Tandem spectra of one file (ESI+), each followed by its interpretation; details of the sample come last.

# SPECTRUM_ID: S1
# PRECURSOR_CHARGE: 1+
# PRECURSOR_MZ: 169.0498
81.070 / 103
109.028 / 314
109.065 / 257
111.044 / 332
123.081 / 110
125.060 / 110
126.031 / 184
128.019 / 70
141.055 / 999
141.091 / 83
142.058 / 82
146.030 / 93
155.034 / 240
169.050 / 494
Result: Likely formula C8H8O4 ([M+H]+, ion C8H9O4+). Estimated probability 0.95. It comes off at 2.1 min.
Peaks: 81.070 C6H9+ | 109.028 C6H5O2+ | 111.044 C6H7O2+ | 125.060 C7H9O2+ | 126.031 C6H6O3+• | 141.055 C7H9O3+ | 155.034 C7H7O4+ | 169.050 C8H9O4+ precursor
Structure candidates for C8H8O4 [M+H]+, most likely first: 2,6-Dimethoxyquinone, COC1=CC(=O)C=C(OC)C1=O: 0.25 | 2,5-Dimethoxy-1,4-benzoquinone, COC1=CC(=O)C(OC)=CC1=O: 0.19 | 2,3-Dimethoxy-1,4-benzoquinone, COC1=C(OC)C(=O)C=CC1=O: 0.07 | 4,5-dimethoxycyclohexa-3,5-diene-1,2-dione, COC1=CC(=O)C(=O)C=C1OC: 0.04 | 3,5-dimethoxycyclohexa-3,5-diene-1,2-dione, COC1=CC(=O)C(=O)C(OC)=C1: 0.03 | not listed: 0.42

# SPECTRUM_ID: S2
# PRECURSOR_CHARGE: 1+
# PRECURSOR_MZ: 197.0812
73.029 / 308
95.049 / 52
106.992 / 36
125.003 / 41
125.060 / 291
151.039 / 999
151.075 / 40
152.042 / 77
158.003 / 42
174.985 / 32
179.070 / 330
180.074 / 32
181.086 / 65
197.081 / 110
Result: Likely formula C10H12O4 ([M+H]+, ion C10H13O4+). Class: Organooxygen compounds. Estimated probability 1.00. It comes off at 2.2 min.
Peaks: 73.029 C3H5O2+ | 95.049 C6H7O+ | 125.060 C7H9O2+ | 151.039 C8H7O3+ | 179.070 C10H11O3+ | 197.081 C10H13O4+ precursor
Structure candidates for C10H12O4 [M+H]+, most likely first: beta-Hydroxypropiovanillone, COc1cc(C(=O)CCO)ccc1O: 0.12 | not listed: 0.88

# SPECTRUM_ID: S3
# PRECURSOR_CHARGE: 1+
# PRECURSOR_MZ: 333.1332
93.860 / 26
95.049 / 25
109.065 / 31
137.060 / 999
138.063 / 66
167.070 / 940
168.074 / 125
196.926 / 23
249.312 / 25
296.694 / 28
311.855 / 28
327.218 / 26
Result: The ion is C18H21O6+. Estimated probability 1.00. It comes off at 2.2 min.
Peaks: 137.060 C8H9O2+ | 167.070 C9H11O3+

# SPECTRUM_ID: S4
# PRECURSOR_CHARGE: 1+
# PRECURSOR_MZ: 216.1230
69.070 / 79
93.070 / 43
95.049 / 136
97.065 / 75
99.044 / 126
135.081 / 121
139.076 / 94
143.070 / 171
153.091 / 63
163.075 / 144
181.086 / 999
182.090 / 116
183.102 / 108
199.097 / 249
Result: The ion is C10H18NO4+. Estimated probability 1.00. It comes off at 2.2 min.
Peaks: 69.070 C5H9+ | 93.070 C7H9+ | 95.049 C6H7O+ | 97.065 C6H9O+ | 99.044 C5H7O2+ | 135.081 C9H11O+ | 139.076 C8H11O2+ | 143.070 C7H11O3+ | 153.091 C9H13O2+ | 163.075 C10H11O2+ | 181.086 C10H13O3+ | 199.097 C10H15O4+

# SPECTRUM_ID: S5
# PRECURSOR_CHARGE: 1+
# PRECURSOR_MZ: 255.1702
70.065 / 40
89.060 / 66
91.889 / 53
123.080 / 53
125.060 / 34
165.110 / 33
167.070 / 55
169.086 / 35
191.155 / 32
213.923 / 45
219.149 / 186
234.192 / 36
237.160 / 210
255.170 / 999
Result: Best ion formula, uncertain: C13H23N2O3+. Estimated probability 0.81. It comes off at 2.2 min.
Peaks: 70.065 C4H8N+ | 123.080 C8H11O+ | 125.060 C7H9O2+ | 167.070 C9H11O3+ | 169.086 C9H13O3+ | 191.155 C12H19N2+ | 219.149 C13H19N2O+ | 237.160 C13H21N2O2+ | 255.170 C13H23N2O3+ precursor

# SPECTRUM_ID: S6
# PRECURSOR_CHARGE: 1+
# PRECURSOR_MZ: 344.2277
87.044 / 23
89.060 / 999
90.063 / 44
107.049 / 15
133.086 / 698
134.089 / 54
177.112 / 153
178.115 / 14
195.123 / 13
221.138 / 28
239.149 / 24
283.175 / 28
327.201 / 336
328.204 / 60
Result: Best structure, with high confidence: heptaethylene glycol, OCCOCCOCCOCCOCCOCCOCCO (C14H30O8, [M+NH4]+). Class: Organooxygen compounds. Estimated probability 0.96. It comes off at 2.2 min.
Peaks: 89.060 C4H9O2+ (piece *CCOCCO) | 133.086 C6H13O3+ (piece *CCOCCOCCO) | 177.112 C8H17O4+ (piece *CCOCCOCCOCCO) | 327.201 C14H31O8+
Structure candidates for C14H30O8 [M+NH4]+, most likely first: heptaethylene glycol, OCCOCCOCCOCCOCCOCCOCCO: 0.96 | not listed: 0.04

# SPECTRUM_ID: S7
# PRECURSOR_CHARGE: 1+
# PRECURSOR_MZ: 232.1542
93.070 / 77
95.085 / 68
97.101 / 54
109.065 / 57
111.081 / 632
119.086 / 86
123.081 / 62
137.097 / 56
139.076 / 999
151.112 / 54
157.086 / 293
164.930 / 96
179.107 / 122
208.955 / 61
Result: Likely formula C11H18O4 ([M+NH4]+, ion C11H22NO4+). Estimated probability 0.94. It comes off at 2.2 min.
Peaks: 93.070 C7H9+ | 95.085 C7H11+ | 97.101 C7H13+ | 109.065 C7H9O+ | 111.081 C7H11O+ | 119.086 C9H11+ | 123.081 C8H11O+ | 137.097 C9H13O+ | 139.076 C8H11O2+ | 151.112 C10H15O+ | 157.086 C8H13O3+ | 179.107 C11H15O2+

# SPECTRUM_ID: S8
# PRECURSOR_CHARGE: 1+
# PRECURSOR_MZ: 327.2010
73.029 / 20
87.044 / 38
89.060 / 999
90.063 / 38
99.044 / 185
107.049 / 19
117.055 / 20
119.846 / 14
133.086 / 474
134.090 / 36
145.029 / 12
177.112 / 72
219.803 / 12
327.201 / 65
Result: Best structure, with high confidence: heptaethylene glycol, OCCOCCOCCOCCOCCOCCOCCO (C14H30O8, [M+H]+). Class: Organooxygen compounds. Estimated probability 0.99. It comes off at 2.2 min.
Peaks: 89.060 C4H9O2+ (piece *CCOCCO) | 99.044 C5H7O2+ | 133.086 C6H13O3+ (piece *CCOCCOCCO) | 177.112 C8H17O4+ (piece *CCOCCOCCOCCO) | 327.201 C14H31O8+ precursor
Structure candidates for C14H30O8 [M+H]+, most likely first: heptaethylene glycol, OCCOCCOCCOCCOCCOCCOCCO: 0.99 | not listed: 0.01

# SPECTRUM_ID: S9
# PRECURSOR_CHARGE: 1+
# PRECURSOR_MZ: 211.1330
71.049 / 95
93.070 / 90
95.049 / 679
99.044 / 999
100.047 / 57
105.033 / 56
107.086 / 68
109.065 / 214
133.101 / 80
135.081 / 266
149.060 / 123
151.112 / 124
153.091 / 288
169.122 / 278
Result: The ion is C12H19O3+. Estimated probability 1.00. It comes off at 2.3 min.
Peaks: 71.049 C4H7O+ | 93.070 C7H9+ | 95.049 C6H7O+ | 99.044 C5H7O2+ | 105.033 C7H5O+ | 107.086 C8H11+ | 109.065 C7H9O+ | 133.101 C10H13+ | 135.081 C9H11O+ | 149.060 C9H9O2+ | 151.112 C10H15O+ | 153.091 C9H13O2+ | 169.122 C10H17O2+

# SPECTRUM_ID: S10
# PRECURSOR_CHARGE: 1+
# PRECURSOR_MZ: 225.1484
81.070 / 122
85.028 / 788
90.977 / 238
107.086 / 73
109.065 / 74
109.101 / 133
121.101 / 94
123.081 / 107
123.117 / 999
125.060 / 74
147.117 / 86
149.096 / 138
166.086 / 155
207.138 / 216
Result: The ion is C13H21O3+. Estimated probability 1.00. It comes off at 2.3 min.
Peaks: 81.070 C6H9+ | 85.028 C4H5O2+ | 107.086 C8H11+ | 109.065 C7H9O+ | 109.101 C8H13+ | 121.101 C9H13+ | 123.081 C8H11O+ | 123.117 C9H15+ | 125.060 C7H9O2+ | 147.117 C11H15+ | 149.096 C10H13O+ | 207.138 C13H19O2+

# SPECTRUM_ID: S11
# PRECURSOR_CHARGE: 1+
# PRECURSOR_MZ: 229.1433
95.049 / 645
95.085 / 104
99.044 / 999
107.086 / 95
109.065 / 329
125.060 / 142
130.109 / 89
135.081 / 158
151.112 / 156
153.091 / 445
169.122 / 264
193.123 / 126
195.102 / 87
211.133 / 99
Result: Likely formula C12H20O4 ([M+H]+, ion C12H21O4+). Estimated probability 0.95. It comes off at 2.3 min.
Peaks: 95.049 C6H7O+ | 95.085 C7H11+ | 99.044 C5H7O2+ | 107.086 C8H11+ | 109.065 C7H9O+ | 125.060 C7H9O2+ | 135.081 C9H11O+ | 151.112 C10H15O+ | 153.091 C9H13O2+ | 169.122 C10H17O2+ | 193.123 C12H17O2+ | 195.102 C11H15O3+ | 211.133 C12H19O3+

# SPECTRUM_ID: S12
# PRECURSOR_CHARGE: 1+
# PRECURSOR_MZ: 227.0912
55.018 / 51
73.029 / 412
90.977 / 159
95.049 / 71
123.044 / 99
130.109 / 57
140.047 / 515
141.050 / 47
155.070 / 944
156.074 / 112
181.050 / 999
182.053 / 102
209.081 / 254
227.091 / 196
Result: Likely formula C11H14O5 ([M+H]+, ion C11H15O5+). Estimated probability 0.99. It comes off at 2.4 min.
Peaks: 55.018 C3H3O+ | 73.029 C3H5O2+ | 95.049 C6H7O+ | 123.044 C7H7O2+ | 140.047 C7H8O3+• | 155.070 C8H11O3+ | 181.050 C9H9O4+ | 209.081 C11H13O4+ | 227.091 C11H15O5+ precursor
Structure candidates for C11H14O5 [M+H]+, most likely first: COc1cc(C(=O)CCO)cc(OC)c1O: 0.44 | COc1cc(C(=O)CCO)cc(CO)c1O: 0.03 | not listed: 0.53

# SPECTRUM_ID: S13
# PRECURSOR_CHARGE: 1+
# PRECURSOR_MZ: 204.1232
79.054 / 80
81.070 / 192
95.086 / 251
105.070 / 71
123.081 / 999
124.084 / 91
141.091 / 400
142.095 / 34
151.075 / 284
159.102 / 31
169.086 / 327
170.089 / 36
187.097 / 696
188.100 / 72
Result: The ion is C9H18NO4+. Estimated probability 1.00. It comes off at 2.4 min.
Peaks: 79.054 C6H7+ | 81.070 C6H9+ | 95.086 C7H11+ | 105.070 C8H9+ | 123.081 C8H11O+ | 141.091 C8H13O2+ | 151.075 C9H11O2+ | 169.086 C9H13O3+ | 187.097 C9H15O4+

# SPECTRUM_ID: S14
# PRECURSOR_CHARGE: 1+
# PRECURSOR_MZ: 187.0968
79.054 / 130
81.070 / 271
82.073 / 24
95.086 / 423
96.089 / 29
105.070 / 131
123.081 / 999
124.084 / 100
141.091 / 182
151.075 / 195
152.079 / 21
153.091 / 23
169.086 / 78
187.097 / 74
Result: The ion is C9H15O4+. Estimated probability 1.00. It comes off at 2.4 min.
Peaks: 79.054 C6H7+ | 81.070 C6H9+ | 95.086 C7H11+ | 105.070 C8H9+ | 123.081 C8H11O+ | 141.091 C8H13O2+ | 151.075 C9H11O2+ | 169.086 C9H13O3+ | 187.097 C9H15O4+ precursor

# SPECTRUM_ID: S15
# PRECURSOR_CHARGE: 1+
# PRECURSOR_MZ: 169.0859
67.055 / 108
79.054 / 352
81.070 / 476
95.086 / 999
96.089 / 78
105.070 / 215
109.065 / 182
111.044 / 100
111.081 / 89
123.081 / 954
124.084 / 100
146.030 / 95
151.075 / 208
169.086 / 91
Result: The ion is C9H13O3+. Estimated probability 1.00. It comes off at 2.4 min.
Peaks: 67.055 C5H7+ | 79.054 C6H7+ | 81.070 C6H9+ | 95.086 C7H11+ | 105.070 C8H9+ | 109.065 C7H9O+ | 111.044 C6H7O2+ | 111.081 C7H11O+ | 123.081 C8H11O+ | 151.075 C9H11O2+ | 169.086 C9H13O3+ precursor

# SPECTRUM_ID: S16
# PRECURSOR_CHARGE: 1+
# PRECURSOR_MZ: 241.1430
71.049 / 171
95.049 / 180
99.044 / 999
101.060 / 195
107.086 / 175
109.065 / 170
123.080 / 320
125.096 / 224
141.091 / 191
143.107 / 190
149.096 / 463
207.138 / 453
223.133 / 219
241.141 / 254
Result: The ion is C13H21O4+. Estimated probability 0.98. It comes off at 2.5 min.
Peaks: 71.049 C4H7O+ | 95.049 C6H7O+ | 99.044 C5H7O2+ | 101.060 C5H9O2+ | 107.086 C8H11+ | 109.065 C7H9O+ | 123.080 C8H11O+ | 125.096 C8H13O+ | 141.091 C8H13O2+ | 143.107 C8H15O2+ | 149.096 C10H13O+ | 223.133 C13H19O3+ | 241.141 C13H21O4+ precursor

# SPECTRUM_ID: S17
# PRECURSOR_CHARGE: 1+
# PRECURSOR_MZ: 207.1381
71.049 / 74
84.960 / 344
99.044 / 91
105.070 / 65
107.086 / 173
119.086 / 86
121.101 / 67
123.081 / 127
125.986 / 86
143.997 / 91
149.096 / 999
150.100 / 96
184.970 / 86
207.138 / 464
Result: The ion is C13H19O2+. Estimated probability 1.00. It comes off at 2.5 min.
Peaks: 71.049 C4H7O+ | 99.044 C5H7O2+ | 105.070 C8H9+ | 107.086 C8H11+ | 119.086 C9H11+ | 121.101 C9H13+ | 123.081 C8H11O+ | 149.096 C10H13O+ | 207.138 C13H19O2+ precursor

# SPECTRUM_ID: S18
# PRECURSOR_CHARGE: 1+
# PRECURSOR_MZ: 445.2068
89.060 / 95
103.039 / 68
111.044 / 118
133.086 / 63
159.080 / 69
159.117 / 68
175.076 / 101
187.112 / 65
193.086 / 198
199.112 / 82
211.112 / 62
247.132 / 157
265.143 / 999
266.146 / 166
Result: C21H32O10, [M+H]+: CC(C=CC1(O)C2(C)COC1(C)CC(OC1OC(CO)C(O)C(O)C1O)C2)=CC(=O)O or an isomer (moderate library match). It comes off at 2.5 min.
Peaks: 111.044 C6H7O2+ | 159.080 C11H11O+ | 159.117 C12H15+ | 175.076 C11H11O2+ | 187.112 C13H15O+ | 193.086 C11H13O3+ | 199.112 C14H15O+ | 211.112 C15H15O+ | 247.132 C15H19O3+ | 265.143 C15H21O4+

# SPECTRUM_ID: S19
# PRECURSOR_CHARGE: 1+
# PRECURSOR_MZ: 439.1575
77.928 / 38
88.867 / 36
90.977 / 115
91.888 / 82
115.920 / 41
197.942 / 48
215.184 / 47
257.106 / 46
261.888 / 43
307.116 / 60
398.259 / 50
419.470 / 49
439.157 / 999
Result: No annotation. It comes off at 2.5 min.

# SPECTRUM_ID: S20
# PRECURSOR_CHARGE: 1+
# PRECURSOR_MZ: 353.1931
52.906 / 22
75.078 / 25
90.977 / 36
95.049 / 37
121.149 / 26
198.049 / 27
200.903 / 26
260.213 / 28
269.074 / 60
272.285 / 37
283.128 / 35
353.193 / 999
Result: No annotation. It comes off at 2.6 min.

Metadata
Sample origin: Homo sapiens
MS platform: Q Exactive
Clinical group: schizophrenia
Material: stool
Method: positive mode, Q Exactive
Study: Schizophrenia and aging study
Repository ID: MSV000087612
